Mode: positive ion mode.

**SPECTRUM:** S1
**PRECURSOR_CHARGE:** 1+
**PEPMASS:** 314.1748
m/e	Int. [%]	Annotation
69.0701	24	C5H9+
86.0965	16	C5H12N+
112.0757	69	C6H10NO+
141.0703	12	C11H9+ (loss of C8H15NO3)
169.0648	60	C12H9O+ (loss of C7H15NO2)
197.0602	19	C13H9O2+ (loss of C6H15NO)
201.0914	18	C13H13O2+ (loss of C6H11NO)
229.0858	100	C14H13O3+ (loss of C5H11N)
230.0895	20
314.1749	25	C19H24NO3+ precursor
Interpretation: Ion formula C19H24NO3+; adduct and structure open. Estimated probability 1.00. Elutes at 4.4 min.

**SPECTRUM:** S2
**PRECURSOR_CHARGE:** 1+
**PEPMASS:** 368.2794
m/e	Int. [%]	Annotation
60.0812	12	C3H10N+
81.0700	7	C6H9+
85.0284	100	C4H5O2+
86.0318	4
95.0855	6	C7H11+
109.1013	7	C8H13+
189.1639	6	C14H21+ (loss of C7H17NO4)
197.0811	7	C10H13O4+ (loss of C11H25N)
207.1751	3
368.2794	45	C21H38NO4+ precursor
Interpretation: Ion formula C21H38NO4+; adduct and structure open. Class: Fatty Acyls. Estimated probability 1.00. Elutes at 4.4 min.

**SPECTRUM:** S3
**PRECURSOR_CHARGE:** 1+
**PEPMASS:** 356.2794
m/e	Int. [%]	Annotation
60.0812	13	C3H10N+
81.0700	6	C6H9+
85.0285	100	C4H5O2+
86.0318	4
90.9766	5
95.0855	5	C7H11+
135.1171	5	C10H15+
161.1324	5	C12H17+ (loss of C8H21NO4)
297.2058	7	C17H29O4+ (loss of C3H9N)
356.2793	40	C20H38NO4+ precursor
Interpretation: CAR 13:1, C20H37NO4, [M+H]+; acylcarnitine by its class-specific fragments. The chain is known only by its carbons and double bonds. Elutes at 4.5 min.

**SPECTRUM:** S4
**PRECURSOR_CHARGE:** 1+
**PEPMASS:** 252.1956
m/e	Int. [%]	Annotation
69.0702	7	C5H9+ (loss of C10H17NO2)
80.9479	4
81.0699	12	C6H9+ (loss of C9H17NO2)
87.0441	5	C4H7O2+ (loss of C11H19N)
95.0855	7	C7H11+ (loss of C8H15NO2)
98.9842	10
99.0804	10	C6H11O+ (loss of C9H15NO)
154.1227	59	C9H16NO+ (loss of C6H10O)
155.1263	6
252.1955	100	C15H26NO2+ precursor
Interpretation: Ion formula C15H26NO2+; adduct and structure open. Estimated probability 1.00. Elutes at 4.6 min.

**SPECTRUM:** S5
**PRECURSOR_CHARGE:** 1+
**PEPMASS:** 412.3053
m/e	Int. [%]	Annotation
60.0812	38	C3H10N+
85.0285	56	C4H5O2+
93.0699	21	C7H9+
95.0855	24	C7H11+
107.0855	20	C8H11+
109.1011	27	C8H13+
121.1013	45	C9H13+
135.1170	27	C10H15+
191.1797	25	C14H23+
412.3053	100	C23H42NO5+ precursor
Interpretation: acylcarnitine; CAR 16:2;O; C23H41NO5; [M+H]+. Elutes at 4.6 min.

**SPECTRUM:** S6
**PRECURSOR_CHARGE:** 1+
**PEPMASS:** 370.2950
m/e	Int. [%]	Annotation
60.0812	16	C3H10N+
85.0284	100	C4H5O2+
86.0317	5
91.8893	3
95.0854	3
98.9841	2
109.1013	2
209.1899	4
311.2204	6
370.2949	40	C21H40NO4+ precursor
Interpretation: [M+H]+ of CAR 14:1, C21H39NO4 (rule-based lipid annotation). Elutes at 4.6 min.

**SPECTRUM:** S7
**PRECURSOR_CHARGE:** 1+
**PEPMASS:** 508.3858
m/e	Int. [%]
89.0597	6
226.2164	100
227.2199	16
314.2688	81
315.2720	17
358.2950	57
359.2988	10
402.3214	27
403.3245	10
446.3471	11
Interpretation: Unknown. Elutes at 4.9 min.

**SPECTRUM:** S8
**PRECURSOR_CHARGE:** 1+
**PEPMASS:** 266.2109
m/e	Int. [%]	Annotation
69.0701	2	C5H9+ (loss of C11H19NO2)
83.0858	2	C6H11+ (loss of C10H17NO2)
95.0854	3	C7H11+ (loss of C9H17NO2)
109.0648	1	C7H9O+ (loss of C9H19NO)
109.1012	3	C8H13+ (loss of C8H15NO2)
119.0856	1	C9H11+ (loss of C7H17NO2)
154.1226	27	C9H16NO+ (loss of C7H12O)
166.1227	4	C10H16NO+ (loss of C6H12O)
220.9583	2
266.2113	100	C16H28NO2+ precursor
Interpretation: Ion formula C16H28NO2+; adduct and structure open. Estimated probability 0.99. Elutes at 4.9 min.

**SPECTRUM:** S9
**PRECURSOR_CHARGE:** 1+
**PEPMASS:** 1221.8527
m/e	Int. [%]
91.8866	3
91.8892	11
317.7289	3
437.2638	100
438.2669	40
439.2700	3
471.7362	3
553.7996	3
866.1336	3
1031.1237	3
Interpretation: Unassigned. Elutes at 5.0 min.

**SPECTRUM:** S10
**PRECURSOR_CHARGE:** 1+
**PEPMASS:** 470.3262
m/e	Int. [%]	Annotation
67.0547	12	C5H7+
81.0701	8	C6H9+
85.0285	100	C4H5O2+
91.0544	10	C7H7+
93.0700	11	C7H9+
95.0857	9	C7H11+
105.0701	6	C8H9+
107.0856	6	C8H11+
200.1731	7
470.3268	11	C29H44NO4+ precursor
Interpretation: Ion formula C29H44NO4+; adduct and structure open. Class: Fatty Acyls. Estimated probability 0.94. Elutes at 5.2 min.

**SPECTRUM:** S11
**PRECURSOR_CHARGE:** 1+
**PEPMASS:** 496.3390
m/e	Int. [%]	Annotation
86.0965	12	C5H12N+
89.0597	5
125.0003	5	C2H6O4P+
162.0265	2
184.0735	100	C5H15NO4P+
185.0772	5
197.1895	2
199.1695	42	C12H23O2+
313.2751	3
485.8392	2
Interpretation: Ion formula C24H51NO7P+; adduct and structure open. Class: Glycerophospholipids. Estimated probability 0.95. Elutes at 5.2 min.

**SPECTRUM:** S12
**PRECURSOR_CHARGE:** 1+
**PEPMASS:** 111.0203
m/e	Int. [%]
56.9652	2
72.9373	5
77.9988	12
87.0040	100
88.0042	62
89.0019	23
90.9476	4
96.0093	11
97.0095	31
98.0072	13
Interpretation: No annotation. Elutes at 5.6 min.

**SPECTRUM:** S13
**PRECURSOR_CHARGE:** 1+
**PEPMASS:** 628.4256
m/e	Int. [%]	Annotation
87.0441	4	C4H7O2+
89.0596	6	C4H9O2+
103.0389	16	C4H7O3+
133.0860	3
227.2003	100	C14H27O2+
228.2035	15
285.2057	3
Interpretation: Likely formula C30H58O12 ([M+NH4]+, ion C30H62NO12+). Class: Carboxylic acids and derivatives. Estimated probability 0.97. Elutes at 5.8 min.
Structure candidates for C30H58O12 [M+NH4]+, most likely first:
- CCCCCCCCCCCC(=O)OCCOCCOCCOCCOCCOCCOCCOCCOCC(=O)O (0.45)
- CCCCCCCCCCCC(=O)OCCOC(=O)COCCOCCOCCOCCOCCOCCOCCO (in silico) (0.06)
- something else (0.49)

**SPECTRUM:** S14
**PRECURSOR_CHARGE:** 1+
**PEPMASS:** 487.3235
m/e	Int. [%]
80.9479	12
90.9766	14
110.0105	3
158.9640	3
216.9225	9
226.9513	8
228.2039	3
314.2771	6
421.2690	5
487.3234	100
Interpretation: No annotation. Elutes at 5.8 min.

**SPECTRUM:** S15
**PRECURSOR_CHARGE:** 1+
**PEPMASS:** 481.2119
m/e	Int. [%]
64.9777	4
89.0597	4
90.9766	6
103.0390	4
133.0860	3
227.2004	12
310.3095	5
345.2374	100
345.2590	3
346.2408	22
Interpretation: No confident match or formula. Elutes at 5.9 min.

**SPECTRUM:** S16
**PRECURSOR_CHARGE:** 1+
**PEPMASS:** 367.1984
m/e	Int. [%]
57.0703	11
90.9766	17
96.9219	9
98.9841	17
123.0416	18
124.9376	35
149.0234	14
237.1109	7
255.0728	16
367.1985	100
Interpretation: Not annotated. Elutes at 6.1 min.

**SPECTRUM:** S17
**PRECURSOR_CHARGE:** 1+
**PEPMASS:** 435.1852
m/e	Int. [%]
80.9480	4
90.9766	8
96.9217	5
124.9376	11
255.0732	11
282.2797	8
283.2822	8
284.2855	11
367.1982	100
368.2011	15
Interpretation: Not annotated. Elutes at 6.2 min.

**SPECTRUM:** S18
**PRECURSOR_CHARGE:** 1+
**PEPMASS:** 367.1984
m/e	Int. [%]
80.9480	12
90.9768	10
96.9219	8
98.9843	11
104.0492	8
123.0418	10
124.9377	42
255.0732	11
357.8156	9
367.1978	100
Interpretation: Not annotated. Elutes at 6.3 min.

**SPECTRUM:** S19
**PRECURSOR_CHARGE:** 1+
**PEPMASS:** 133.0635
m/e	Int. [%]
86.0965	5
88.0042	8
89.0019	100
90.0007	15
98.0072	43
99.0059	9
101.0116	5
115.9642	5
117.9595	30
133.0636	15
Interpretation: No annotation. Elutes at 6.8 min.

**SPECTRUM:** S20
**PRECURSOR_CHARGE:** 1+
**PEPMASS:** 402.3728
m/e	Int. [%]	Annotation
95.0854	8	C7H11+
97.0646	5	C6H9O+
109.1013	12	C8H13+
119.0853	6	C9H11+
121.1013	6	C9H13+
135.1171	6	C10H15+
161.1327	7	C12H17+
184.8898	7
369.3518	8
402.3727	100	C27H48NO+ precursor
Interpretation: Ion formula C27H48NO+; adduct and structure open. Class: Steroids and steroid derivatives. Estimated probability 0.99. Elutes at 7.0 min.

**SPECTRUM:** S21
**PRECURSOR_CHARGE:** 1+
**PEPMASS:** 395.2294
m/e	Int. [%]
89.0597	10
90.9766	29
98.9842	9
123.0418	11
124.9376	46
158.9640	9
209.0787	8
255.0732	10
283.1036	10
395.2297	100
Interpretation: No annotation. Elutes at 7.2 min.

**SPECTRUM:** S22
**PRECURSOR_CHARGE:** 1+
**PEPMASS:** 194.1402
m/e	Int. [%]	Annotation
70.0654	41	C4H8N+ (loss of C5H8N4)
83.0605	48	C4H7N2+ (loss of C5H9N3)
97.0759	43	C5H9N2+ (loss of C4H7N3)
111.0918	77	C6H11N2+ (loss of C3H5N3)
112.0869	64	C5H10N3+ (loss of C4H6N2)
124.0872	41	C6H10N3+ (loss of C3H6N2)
136.0872	100	C7H10N3+ (loss of C2H6N2)
153.1137	62	C7H13N4+ (loss of C2H3N)
177.1137	46
194.1404	79	C9H16N5+ precursor
Interpretation: Ion formula C9H16N5+; adduct and structure open. Another ion of the same compound would help confirm this. Estimated probability 0.96. Elutes at 7.6 min.

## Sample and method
Sample origin: Homo sapiens
Acquired on: Q Exactive
Material: stool
Method: positive mode, Q Exactive
Clinical group: schizophrenia
Study: Schizophrenia and aging study
MassIVE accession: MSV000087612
